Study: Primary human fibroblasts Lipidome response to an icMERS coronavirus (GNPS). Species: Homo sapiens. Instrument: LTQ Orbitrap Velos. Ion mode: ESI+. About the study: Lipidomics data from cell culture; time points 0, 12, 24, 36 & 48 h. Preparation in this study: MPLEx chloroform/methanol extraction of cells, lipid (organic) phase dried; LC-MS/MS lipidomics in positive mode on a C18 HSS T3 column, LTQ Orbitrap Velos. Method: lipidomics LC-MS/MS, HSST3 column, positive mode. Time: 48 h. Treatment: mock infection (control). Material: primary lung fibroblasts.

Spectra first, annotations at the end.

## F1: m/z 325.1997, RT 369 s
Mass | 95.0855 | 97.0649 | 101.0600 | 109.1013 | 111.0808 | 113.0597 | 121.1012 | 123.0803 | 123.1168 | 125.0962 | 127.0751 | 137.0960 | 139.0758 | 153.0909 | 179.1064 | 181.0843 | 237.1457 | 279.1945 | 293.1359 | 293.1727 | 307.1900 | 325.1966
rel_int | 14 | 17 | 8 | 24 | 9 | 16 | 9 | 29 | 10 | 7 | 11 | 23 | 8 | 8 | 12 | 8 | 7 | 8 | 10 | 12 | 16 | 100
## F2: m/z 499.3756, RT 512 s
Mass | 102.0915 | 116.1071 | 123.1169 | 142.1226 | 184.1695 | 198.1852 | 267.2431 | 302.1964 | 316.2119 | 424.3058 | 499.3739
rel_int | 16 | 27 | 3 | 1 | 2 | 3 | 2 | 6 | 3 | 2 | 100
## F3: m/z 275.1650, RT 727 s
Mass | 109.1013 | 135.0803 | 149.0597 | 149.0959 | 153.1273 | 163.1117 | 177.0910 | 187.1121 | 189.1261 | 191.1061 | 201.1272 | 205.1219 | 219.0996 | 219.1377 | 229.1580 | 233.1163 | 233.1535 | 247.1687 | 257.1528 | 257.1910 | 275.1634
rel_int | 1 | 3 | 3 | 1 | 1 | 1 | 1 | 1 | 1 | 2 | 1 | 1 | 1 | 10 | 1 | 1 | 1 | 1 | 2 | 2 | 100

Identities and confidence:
F1 (325.1997): The ion is C18H29O5+.
Assigned peaks: m/z 95.0855 C7H11+ | m/z 97.0649 C6H9O+ | m/z 101.0600 C5H9O2+ | m/z 109.1013 C8H13+ | m/z 111.0808 C7H11O+ | m/z 113.0597 C6H9O2+ | m/z 121.1012 C9H13+ | m/z 123.0803 C8H11O+ | m/z 123.1168 C9H15+ | m/z 125.0962 C8H13O+ | m/z 127.0751 C7H11O2+ | m/z 137.0960 C9H13O+ | m/z 139.0758 C8H11O2+ | m/z 153.0909 C9H13O2+ | m/z 179.1064 C11H15O2+ | m/z 181.0843 C10H13O3+ | m/z 279.1945 C17H27O3+ (CH2O2 lost) | m/z 293.1727 C17H25O4+ (CH4O lost) | m/z 307.1900 C18H27O4+ (H2O lost)
Ranked candidates for C18H28O5 [M+H]+: Hymeglusin, CC(=CC(=O)O)C=C(C)CC(C)CCCCC1OC(=O)C1CO 15% | something else 85%
F2 (499.3756): Likely formula C27H50N2O6 ([M+H]+, ion C27H51N2O6+).
Assigned peaks: m/z 102.0915 C5H12NO+ | m/z 116.1071 C6H14NO+ | m/z 123.1169 C9H15+ | m/z 142.1226 C8H16NO+ | m/z 184.1695 C11H22NO+ | m/z 198.1852 C12H24NO+ | m/z 267.2431 C16H31N2O+ | m/z 302.1964 C15H28NO5+ | m/z 316.2119 C16H30NO5+ | m/z 424.3058 C24H42NO5+ (C3H9NO lost) | m/z 499.3739 C27H51N2O6+ precursor
F3 (275.1650): The ion is C17H23O3+.
Assigned peaks: m/z 109.1013 C8H13+ | m/z 135.0803 C9H11O+ | m/z 149.0597 C9H9O2+ | m/z 149.0959 C10H13O+ | m/z 153.1273 C10H17O+ | m/z 163.1117 C11H15O+ | m/z 177.0910 C11H13O2+ (C6H10O lost) | m/z 187.1121 C13H15O+ (C4H8O2 lost) | m/z 189.1261 C13H17O+ (C4H6O2 lost) | m/z 191.1061 C12H15O2+ (C5H8O lost) | m/z 201.1272 C14H17O+ (C3H6O2 lost) | m/z 205.1219 C13H17O2+ (C4H6O lost) | m/z 219.0996 C13H15O3+ (C4H8 lost) | m/z 219.1377 C14H19O2+ (C3H4O lost) | m/z 229.1580 C16H21O+ (CH2O2 lost) | m/z 233.1163 C14H17O3+ (C3H6 lost) | m/z 233.1535 C15H21O2+ (C2H2O lost) | m/z 247.1687 C16H23O2+ (CO lost) | m/z 257.1528 C17H21O2+ (H2O lost) | m/z 275.1634 C17H23O3+ precursor
